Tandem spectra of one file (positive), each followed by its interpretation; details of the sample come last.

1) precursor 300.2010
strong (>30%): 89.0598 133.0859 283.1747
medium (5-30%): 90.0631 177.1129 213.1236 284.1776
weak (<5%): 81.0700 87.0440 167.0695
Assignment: Hexaethylene glycol, OCCOCCOCCOCCOCCOCCO; C12H26O7, [M+NH4]+. No standard was run. It comes off at 0.6 min.
Possible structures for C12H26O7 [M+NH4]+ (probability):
- Hexaethylene glycol, OCCOCCOCCOCCOCCOCCO, p=0.92
- something else, p=0.08

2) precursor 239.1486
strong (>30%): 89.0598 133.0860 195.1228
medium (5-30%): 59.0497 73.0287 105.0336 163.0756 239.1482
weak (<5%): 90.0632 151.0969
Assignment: Peaks explained: 195.1228 C8H19O5+, 133.0860 C6H13O3+, 105.0336 C7H5O+, 89.0598 C4H9O2+. Ion formula C10H23O6+; adduct and structure open. Likely class: Organooxygen compounds. Possibly formed in the source. It comes off at 0.7 min.

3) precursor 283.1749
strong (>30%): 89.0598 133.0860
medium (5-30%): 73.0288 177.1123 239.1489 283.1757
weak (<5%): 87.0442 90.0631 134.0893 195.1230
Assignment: Assigned ions: 239.1489 C10H23O6+, 177.1123 C8H17O4+, 133.0860 C6H13O3+, 89.0598 C4H9O2+. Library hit: Hexaethylene glycol; C12H26O7; [M+H]+; C(COCCO)OCCOCCOCCOCCO. Class: Organic oxygen compounds / Organooxygen compounds. It comes off at 0.7 min.

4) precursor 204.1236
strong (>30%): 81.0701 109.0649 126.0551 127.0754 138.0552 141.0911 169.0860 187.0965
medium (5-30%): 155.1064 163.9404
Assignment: Ion formula C9H18NO4+; adduct and structure open. It comes off at 0.8 min.

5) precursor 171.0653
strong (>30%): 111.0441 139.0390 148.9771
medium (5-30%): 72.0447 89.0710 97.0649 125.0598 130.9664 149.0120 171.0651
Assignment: Assigned ions: 139.0390 C7H7O3+, 125.0598 C7H9O2+, 111.0441 C6H7O2+, 97.0649 C6H9O+. Ion C8H11O4+, likely [M+H]+ of C8H10O4; structure open. It comes off at 0.9 min.

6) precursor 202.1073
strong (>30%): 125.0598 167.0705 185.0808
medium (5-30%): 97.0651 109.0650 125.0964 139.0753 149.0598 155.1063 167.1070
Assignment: Fragments: 185.0808 C9H13O4+, 167.0705 C9H11O3+, 125.0598 C7H9O2+. Ion formula C9H16NO4+; adduct and structure open. It comes off at 1.0 min.

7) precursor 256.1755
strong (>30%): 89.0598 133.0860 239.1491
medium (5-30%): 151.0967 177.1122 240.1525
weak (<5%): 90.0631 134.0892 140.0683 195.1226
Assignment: Main product ions: 239.1491 C10H23O6+, 177.1122 C8H17O4+, 133.0860 C6H13O3+, 89.0598 C4H9O2+. pentaethylene glycol, OCCOCCOCCOCCOCCO; C10H22O6, [M+NH4]+. No standard was run. Likely class: Organooxygen compounds. It comes off at 1.2 min.
Possible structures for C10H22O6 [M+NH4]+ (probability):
- pentaethylene glycol, OCCOCCOCCOCCOCCO, p=0.91
- something else, p=0.09

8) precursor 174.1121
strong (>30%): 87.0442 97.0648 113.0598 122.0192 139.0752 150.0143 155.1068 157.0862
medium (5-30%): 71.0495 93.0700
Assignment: Main product ions: 139.0752 C8H11O2+, 113.0598 C6H9O2+, 97.0648 C6H9O+, 87.0442 C4H7O2+. Ion C8H16NO3+, likely [M+NH4]+ of C8H12O3; structure open. It comes off at 1.2 min.

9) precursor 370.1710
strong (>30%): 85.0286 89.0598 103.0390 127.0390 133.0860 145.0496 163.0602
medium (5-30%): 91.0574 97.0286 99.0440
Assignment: Assigned ions: 127.0390 C6H7O3+, 89.0598 C4H9O2+. Ion C14H28NO10+, likely [M+NH4]+ of C14H24O10; structure open. Likely class: Saccharolipids. It comes off at 1.2 min.
Possible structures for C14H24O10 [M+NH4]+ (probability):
- CCOC1OC(COC(=O)CC(C)(O)CC(=O)O)C(O)C(O)C1O, p=0.06
- CCOC1OC(CO)C(OC(=O)CC(C)(O)CC(=O)O)C(O)C1O, p=0.04
- something else, p=0.90

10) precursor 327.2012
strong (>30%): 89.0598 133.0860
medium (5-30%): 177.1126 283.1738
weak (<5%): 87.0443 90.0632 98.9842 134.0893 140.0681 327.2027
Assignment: Main product ions: 133.0860 C6H13O3+, 89.0598 C4H9O2+. Ion formula C14H31O8+; adduct and structure open. It comes off at 1.3 min.

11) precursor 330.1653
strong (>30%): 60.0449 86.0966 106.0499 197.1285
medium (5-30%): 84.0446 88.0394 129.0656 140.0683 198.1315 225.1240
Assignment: Main product ions: 197.1285 C10H17N2O2+, 129.0656 C5H9N2O2+, 106.0499 C3H8NO3+, 86.0966 C5H12N+, 84.0446 C4H6NO+, 60.0449 C2H6NO+. Ion formula C14H24N3O6+; adduct and structure open. Likely class: Carboxylic acids and derivatives. It comes off at 1.3 min.
Possible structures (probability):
- Glu-Leu-Ser, CC(C)CC(NC(=O)C(N)CCC(=O)O)C(=O)NC(CO)C(=O)O as [M+H-H2O]+, p=0.12
- CC(C)CC(NC(=O)C1CCC(=O)N1)C(=O)NC(CO)C(=O)O as [M+H]+ (in silico), p=0.07
- Glu-Ile-Ser, CCC(C)C(NC(=O)C(N)CCC(=O)O)C(=O)NC(CO)C(=O)O as [M+H-H2O]+, p=0.04
- something else, p=0.77

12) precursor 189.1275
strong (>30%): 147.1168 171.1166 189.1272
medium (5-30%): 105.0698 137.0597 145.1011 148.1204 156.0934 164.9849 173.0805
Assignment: Fragments: 171.1166 C13H15+, 147.1168 C11H15+, 145.1011 C11H13+, 105.0698 C8H9+. Ion formula C13H17O+; adduct and structure open. It comes off at 1.3 min.

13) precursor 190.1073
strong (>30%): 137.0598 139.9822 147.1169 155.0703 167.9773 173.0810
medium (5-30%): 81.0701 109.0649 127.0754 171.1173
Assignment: Main product ions: 173.0810 C8H13O4+, 155.0703 C8H11O3+, 137.0598 C8H9O2+, 127.0754 C7H11O2+. Ion C8H16NO4+, likely [M+NH4]+ of C8H12O4; structure open. It comes off at 1.4 min.

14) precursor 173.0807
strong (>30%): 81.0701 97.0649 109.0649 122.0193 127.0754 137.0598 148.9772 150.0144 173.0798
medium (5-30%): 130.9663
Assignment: Ion formula C8H13O4+; adduct and structure open. It comes off at 1.4 min.

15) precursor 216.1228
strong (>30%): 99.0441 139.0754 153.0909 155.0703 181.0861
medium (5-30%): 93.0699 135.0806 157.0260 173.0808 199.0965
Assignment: Fragments: 181.0861 C10H13O3+, 99.0441 C5H7O2+. Ion formula C10H18NO4+; adduct and structure open. It comes off at 1.5 min.

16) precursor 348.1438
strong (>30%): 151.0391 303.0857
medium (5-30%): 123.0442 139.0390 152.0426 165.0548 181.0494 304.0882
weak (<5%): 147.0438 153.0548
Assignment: Ion formula C18H22NO6+; adduct and structure open. It comes off at 1.5 min.

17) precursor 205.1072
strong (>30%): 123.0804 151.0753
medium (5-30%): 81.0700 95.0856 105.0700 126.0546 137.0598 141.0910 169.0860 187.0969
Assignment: Peaks explained: 187.0969 C9H15O4+, 169.0860 C9H13O3+, 151.0753 C9H11O2+, 123.0804 C8H11O+. Ion C9H17O5+, likely [M+H]+ of C9H16O5; structure open. It comes off at 1.5 min.

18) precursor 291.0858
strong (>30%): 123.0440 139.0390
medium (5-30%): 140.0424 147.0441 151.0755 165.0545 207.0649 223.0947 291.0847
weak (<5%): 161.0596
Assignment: Fragments: 147.0441 C9H7O2+, 139.0390 C7H7O3+, 123.0440 C7H7O2+. Neutral formula C15H14O6 ([M+H]+); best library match epicatechin, SMILES Oc1cc(O)c2c(c1)OC(c1ccc(O)c(O)c1)C(O)C2. The spectrum does not separate it from 3`,4,4`,5,7-Pentahydroxyflavan (Oc1cc(O)c2c(c1)OC(c1ccc(O)c(O)c1)CC2O). (Phenylpropanoids and polyketides / Flavonoids). It comes off at 1.5 min.

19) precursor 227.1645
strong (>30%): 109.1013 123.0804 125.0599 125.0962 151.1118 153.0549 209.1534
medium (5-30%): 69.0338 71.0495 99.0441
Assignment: Fragment formulas: 151.1118 C10H15O+, 125.0962 C8H13O+, 109.1013 C8H13+. Ion C13H23O3+, likely [M+H]+ of C13H22O3; structure open. It comes off at 1.6 min.

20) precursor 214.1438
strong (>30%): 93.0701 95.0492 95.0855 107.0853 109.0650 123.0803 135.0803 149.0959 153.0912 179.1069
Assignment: Fragments: 179.1069 C11H15O2+, 153.0912 C9H13O2+, 109.0650 C7H9O+, 95.0855 C7H11+, 95.0492 C6H7O+, 93.0701 C7H9+. Ion formula C11H20NO3+; adduct and structure open. It comes off at 1.6 min.

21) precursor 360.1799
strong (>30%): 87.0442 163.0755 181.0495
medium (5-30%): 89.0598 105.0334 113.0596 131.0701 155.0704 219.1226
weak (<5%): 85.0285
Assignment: Main product ions: 219.1226 C10H19O5+, 181.0495 C9H9O4+, 163.0755 C10H11O2+, 131.0701 C6H11O3+, 105.0334 C7H5O+, 87.0442 C4H7O2+. Ion formula C20H26NO5+; adduct and structure open. It comes off at 1.6 min.

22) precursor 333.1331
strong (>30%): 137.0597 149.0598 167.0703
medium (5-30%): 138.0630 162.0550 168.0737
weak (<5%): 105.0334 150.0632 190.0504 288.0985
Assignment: Assigned ions: 167.0703 C9H11O3+, 149.0598 C9H9O2+, 137.0597 C8H9O2+. Ion formula C18H21O6+; adduct and structure open. It comes off at 1.6 min.

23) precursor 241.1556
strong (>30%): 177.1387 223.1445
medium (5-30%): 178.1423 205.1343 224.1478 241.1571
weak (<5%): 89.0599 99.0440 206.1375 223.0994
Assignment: Fragment formulas: 223.1445 C12H19N2O2+, 205.1343 C12H17N2O+, 177.1387 C11H17N2+. Ion formula C12H21N2O3+; adduct and structure open. It comes off at 1.6 min.

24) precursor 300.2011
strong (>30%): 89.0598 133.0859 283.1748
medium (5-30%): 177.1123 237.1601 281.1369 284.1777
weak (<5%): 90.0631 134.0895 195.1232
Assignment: Fragments: 283.1748 C12H27O7+, 133.0859 C6H13O3+, 89.0598 C4H9O2+. Hexaethylene glycol, OCCOCCOCCOCCOCCOCCO; C12H26O7, [M+NH4]+. No standard was run. Likely class: Organooxygen compounds. It comes off at 1.6 min.
Possible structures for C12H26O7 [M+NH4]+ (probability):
- Hexaethylene glycol, OCCOCCOCCOCCOCCOCCO, p=0.93
- something else, p=0.07

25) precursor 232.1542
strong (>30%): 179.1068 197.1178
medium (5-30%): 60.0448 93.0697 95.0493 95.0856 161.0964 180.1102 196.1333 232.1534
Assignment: Main product ions: 197.1178 C11H17O3+, 196.1333 C11H18NO2+, 179.1068 C11H15O2+, 161.0964 C11H13O+. Ion formula C11H22NO4+; adduct and structure open. It comes off at 1.6 min.

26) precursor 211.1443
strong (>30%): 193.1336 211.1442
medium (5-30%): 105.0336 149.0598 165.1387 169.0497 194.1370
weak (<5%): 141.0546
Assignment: Fragments: 193.1336 C11H17N2O+, 165.1387 C10H17N2+. Ion C11H19N2O2+, likely [M+H]+ of C11H18N2O2; structure open. It comes off at 1.6 min.
Possible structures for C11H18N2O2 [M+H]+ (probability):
- 8-(1H-imidazol-5-yl)octanoic acid, O=C(O)CCCCCCCc1cnc[nH]1, p=0.38
- something else, p=0.62

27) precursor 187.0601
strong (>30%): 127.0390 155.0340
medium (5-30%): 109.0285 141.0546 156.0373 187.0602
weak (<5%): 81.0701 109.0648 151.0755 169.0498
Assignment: Main product ions: 155.0340 C7H7O4+, 141.0546 C7H9O3+, 127.0390 C6H7O3+. Ion C8H11O5+, likely [M+H]+ of C8H10O5; structure open. It comes off at 1.6 min.
Possible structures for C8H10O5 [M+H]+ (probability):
- 5,6-dimethoxybenzene-1,2,4-triol, COc1c(O)cc(O)c(O)c1OC, p=0.08
- 3,6-dimethoxybenzene-1,2,4-triol, COc1cc(O)c(OC)c(O)c1O (in silico), p=0.07
- 2,4-dimethoxybenzene-1,3,5-triol, COc1c(O)cc(O)c(OC)c1O, p=0.04
- 4R-Talactone B, COC(=O)CC1=C(O)C(=O)OC1C, p=0.04
- something else, p=0.77

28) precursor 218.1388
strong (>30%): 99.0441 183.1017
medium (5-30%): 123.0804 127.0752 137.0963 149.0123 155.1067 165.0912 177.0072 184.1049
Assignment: Fragment formulas: 183.1017 C10H15O3+, 165.0912 C10H13O2+, 99.0441 C5H7O2+. Ion C10H20NO4+, likely [M+NH4]+ of C10H16O4; structure open. It comes off at 1.7 min.
Possible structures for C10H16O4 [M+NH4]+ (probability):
- 6,9-dioxo-decanoic acid, CC(=O)CCC(=O)CCCCC(=O)O, p=0.17
- something else, p=0.83

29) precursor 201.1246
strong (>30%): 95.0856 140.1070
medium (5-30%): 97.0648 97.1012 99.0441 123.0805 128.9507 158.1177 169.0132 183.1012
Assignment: Fragments: 158.1177 C8H16NO2+, 140.1070 C8H14NO+, 95.0856 C7H11+. Ion formula C9H17N2O3+; adduct and structure open. It comes off at 1.7 min.

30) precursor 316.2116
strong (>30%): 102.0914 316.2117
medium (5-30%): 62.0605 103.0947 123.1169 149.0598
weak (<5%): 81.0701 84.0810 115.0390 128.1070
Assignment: Peaks explained: 123.1169 C9H15+, 102.0914 C5H12NO+. Ion C16H30NO5+, likely [M+H]+ of C16H29NO5; structure open. Likely class: Fatty Acyls. It comes off at 1.7 min.
Possible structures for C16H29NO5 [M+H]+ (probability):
- COC(=O)CCC(=O)OCCN1C(C)(C)CC(O)CC1(C)C, p=0.11
- CC1(C)CC(OC(=O)CCCC(=O)O)CC(C)(C)N1CCO (in silico), p=0.03
- COC(=O)CCC(=O)OC1CC(C)(C)N(CCO)C(C)(C)C1 (in silico), p=0.03
- something else, p=0.83

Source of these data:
Organism: Homo sapiens
Instrument: Q Exactive
Sample: material: feces; extract: ethanol-water (9:1); method: C18 reverse phase, positive ESI, Q Exactive; time: day 6
